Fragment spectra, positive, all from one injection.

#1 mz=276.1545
peakList = [(84.081, 999, "C5H10N+"), (130.086, 702, "C6H12NO2+"), (147.112, 698, "C6H15N2O2+"), (276.154, 220, "C11H22N3O5+ precursor"), (84.045, 151, "C4H6NO+"), (130.050, 143, "C5H8NO3+"), (167.117, 132, "C9H15N2O+"), (213.123, 118, "C10H17N2O3+ (loss of CH5NO2)"), (259.128, 100, "C11H19N2O5+ (loss of NH3)"), (129.102, 50, "C6H13N2O+"), (258.144, 34), (82.065, 11, "C5H8N+")]
Level 2: C11H21N3O5 | [M+H]+ | NC(CCCCNC(=O)CCC(N)C(=O)O)C(=O)O. Observed at 12.4 min.

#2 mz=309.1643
peakList = [(84.081, 999, "C5H10N+"), (128.070, 713, "C6H10NO2+"), (130.086, 241, "C6H12NO2+"), (291.154, 241, "C12H23N2O6+ (loss of H2O)"), (147.113, 208, "C6H15N2O2+"), (273.143, 200, "C12H21N2O5+ (loss of 2 H2O)"), (309.165, 129, "C12H25N2O7+ precursor"), (86.097, 107, "C5H12N+"), (256.117, 105), (225.123, 94, "C11H17N2O3+ (loss of CH8O4)"), (111.044, 83, "C6H7O2+"), (212.128, 80, "C11H18NO3+ (loss of CH7NO4)"), (81.034, 77, "C5H5O+"), (85.029, 75, "C4H5O2+")]
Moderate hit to fructosyl-lysine, NC(CCCCNCC(=O)C(O)C(O)C(O)CO)C(=O)O; C12H24N2O7 as [M+H]+. The formula is firmer than the structure. Observed at 12.6 min.

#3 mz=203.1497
peakList = [(203.150, 999, "C8H19N4O2+ precursor"), (116.071, 655, "C5H10NO2+ (loss of C3H9N3)"), (70.066, 639, "C4H8N+"), (88.087, 399, "C3H10N3+"), (158.128, 341, "C7H16N3O+ (loss of CH3NO)"), (71.061, 192, "C3H7N2+"), (172.108, 184, "C7H14N3O2+ (loss of CH5N)"), (115.087, 112, "C5H11N2O+ (loss of C3H8N2O)"), (133.097, 104, "C5H13N2O2+ (loss of C3H6N2)"), (158.092, 71), (72.081, 50, "C4H10N+"), (126.102, 24, "C6H12N3+ (loss of C2H7NO2)"), (112.087, 19), (102.091, 7)]
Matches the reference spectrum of Symmetric dimethylarginine. Formula C8H18N4O2, ion [M+H]+, structure CN=C(NC)NCCCC(N)C(=O)O. The spectrum does not separate it from N,N-dimethylarginine (CN(C)C(=N)NCCCC(N)C(=O)O). Observed at 13.2 min.

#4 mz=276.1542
peakList = [(84.081, 999, "C5H10N+"), (130.086, 872, "C6H12NO2+"), (147.112, 823, "C6H15N2O2+"), (84.045, 174, "C4H6NO+"), (130.049, 141, "C5H8NO3+"), (129.102, 121, "C6H13N2O+"), (276.155, 110, "C11H22N3O5+ precursor"), (209.947, 53), (240.134, 38), (213.123, 31, "C10H17N2O3+ (loss of CH5NO2)"), (258.143, 30), (115.031, 28), (51.897, 26), (78.982, 25)]
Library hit: NC(CCCCNC(=O)CCC(N)C(=O)O)C(=O)O; C11H21N3O5; [M+H]+. Observed at 13.5 min.

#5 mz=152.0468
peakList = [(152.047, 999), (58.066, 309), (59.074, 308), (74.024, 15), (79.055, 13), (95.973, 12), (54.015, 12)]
Not annotated. Observed at 12.7 min.

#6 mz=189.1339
peakList = [(189.134, 999, "C7H17N4O2+ precursor"), (70.066, 972, "C4H8N+"), (116.071, 821, "C5H10NO2+ (loss of C2H7N3)"), (74.072, 586), (144.113, 401, "C6H14N3O+ (loss of CH3NO)"), (172.108, 172, "C7H14N3O2+ (loss of NH3)"), (158.092, 170, "C6H12N3O2+ (loss of CH5N)"), (115.087, 156, "C5H11N2O+ (loss of C2H6N2O)"), (72.081, 93, "C4H10N+"), (133.097, 88, "C5H13N2O2+ (loss of C2H4N2)"), (57.045, 67, "C2H5N2+"), (112.087, 44, "C5H10N3+ (loss of C2H7NO2)"), (171.123, 29, "C7H15N4O+ (loss of H2O)"), (126.102, 23, "C6H12N3+ (loss of CH5NO2)")]
[M+H]+ of Targinine (C7H16N4O2); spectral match. CN=C(N)NCCCC(N)C(=O)O. Observed at 13.4 min.

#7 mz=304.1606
peakList = [(304.161, 999, "C11H22N5O5+ precursor"), (175.119, 887, "C6H15N4O2+"), (70.066, 369, "C4H8N+"), (116.071, 250, "C5H10NO2+"), (286.151, 212, "C11H20N5O4+ (loss of H2O)"), (158.092, 187, "C6H12N3O2+"), (183.113, 163, "C9H15N2O2+"), (60.056, 142), (114.102, 123, "C5H12N3+"), (268.140, 122, "C11H18N5O3+ (loss of 2 H2O)"), (112.087, 57, "C5H10N3+"), (72.081, 56, "C4H10N+"), (137.107, 49, "C8H13N2+"), (130.097, 48, "C5H12N3O+")]
C11H22N5O5+; most likely C11H21N5O5 as [M+H]+. No structure assigned. Class: Carboxylic acids and derivatives. Observed at 12.9 min.
Candidates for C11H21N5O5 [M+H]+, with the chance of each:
- gamma-Glutamylarginine, N=C(N)NCCCC(NC(=O)CCC(N)C(=O)O)C(=O)O: 45%
- none of these: 55%

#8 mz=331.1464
peakList = [(211.105, 999, "C8H16N2NaO3+"), (331.146, 161, "C12H24N2NaO7+ precursor"), (143.031, 149, "C4H8NaO4+"), (211.127, 35), (73.885, 32), (280.131, 31), (110.083, 30), (169.095, 29), (96.947, 28)]
C12H24N2NaO7+; most likely C12H24N2O7 as [M+Na]+. No structure assigned. Observed at 12.4 min.
Candidates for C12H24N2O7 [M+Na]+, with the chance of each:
- NC(CCCCNC(C=O)C(O)C(O)C(O)CO)C(=O)O: 42%
- NC(CCCCNC1OC(CO)C(O)C(O)C1O)C(=O)O: 4%
- Glucoselysine, NC(CCCCNC1C(O)OC(CO)C(O)C1O)C(=O)O: 4%
- none of these: 50%

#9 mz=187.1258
peakList = [(88.022, 999, "C3H6NS+ (loss of C6H13N)"), (187.125, 485, "C9H19N2S+ precursor"), (83.086, 177, "C6H11+"), (109.076, 62, "C6H9N2+ (loss of C3H10S)"), (169.097, 59), (151.087, 48)]
C9H19N2S+; most likely C9H18N2S as [M+H]+. No structure assigned. Observed at 12.8 min.
Candidates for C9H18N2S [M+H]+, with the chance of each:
- 3-cyclohexyl-1,1-dimethylthiourea, CN(C)C(=S)NC1CCCCC1: 6%
- N,4-diethyl-4-methyl-1,3-thiazinan-2-imine, CCN=C1NC(C)(CC)CCS1: 4%
- CSCC(N)=NC1CCCCC1 (in silico): 3%
- none of these: 87%

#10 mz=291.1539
peakList = [(128.070, 999, "C6H10NO2+"), (84.081, 852, "C5H10N+"), (82.066, 139, "C5H8N+"), (256.117, 136, "C12H18NO5+ (loss of H2O + NH3)"), (212.128, 126, "C11H18NO3+ (loss of CH5NO3)"), (273.143, 97), (291.154, 73, "C12H23N2O6+ precursor"), (147.113, 58, "C6H15N2O2+"), (130.086, 51, "C6H12NO2+"), (210.113, 48, "C11H16NO3+ (loss of CH7NO3)"), (146.081, 26), (86.097, 25), (225.124, 22), (81.034, 20)]
Composition C12H23N2O6+; not identified further. Observed at 12.6 min.

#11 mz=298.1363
peakList = [(298.136, 999, "C11H21N3NaO5+ precursor"), (169.094, 710, "C6H14N2NaO2+"), (152.032, 235, "C5H7NNaO3+"), (151.084, 234, "C6H12N2NaO+"), (280.127, 181, "C11H19N3NaO4+ (loss of H2O)"), (85.905, 45), (82.098, 43), (53.021, 43)]
Composition C11H21N3NaO5+; not identified further. Observed at 13.3 min.

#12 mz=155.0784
peakList = [(138.052, 999, "C5H9NNaO2+ (loss of NH3)"), (155.079, 685, "C5H12N2NaO2+ precursor"), (73.076, 187, "C3H9N2+ (loss of C2H3NaO2)"), (137.069, 174, "C5H10N2NaO+ (loss of H2O)"), (137.107, 72), (109.076, 50), (59.069, 41), (61.924, 38), (103.142, 38), (102.068, 37)]
C5H12N2NaO2+; most likely C5H12N2O2 as [M+Na]+. No structure assigned. Observed at 13.5 min.
Candidates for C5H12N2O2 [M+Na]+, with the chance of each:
- Ornithine, NCCCC(N)C(=O)O: 21%
- 3,5-diaminopentanoic acid, NCCC(N)CC(=O)O: 13%
- none of these: 66%

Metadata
Sample origin: Homo sapiens
MS platform: Q-Exactive HF
Treatment: before mindfulness training (control)
Time: before training
Study: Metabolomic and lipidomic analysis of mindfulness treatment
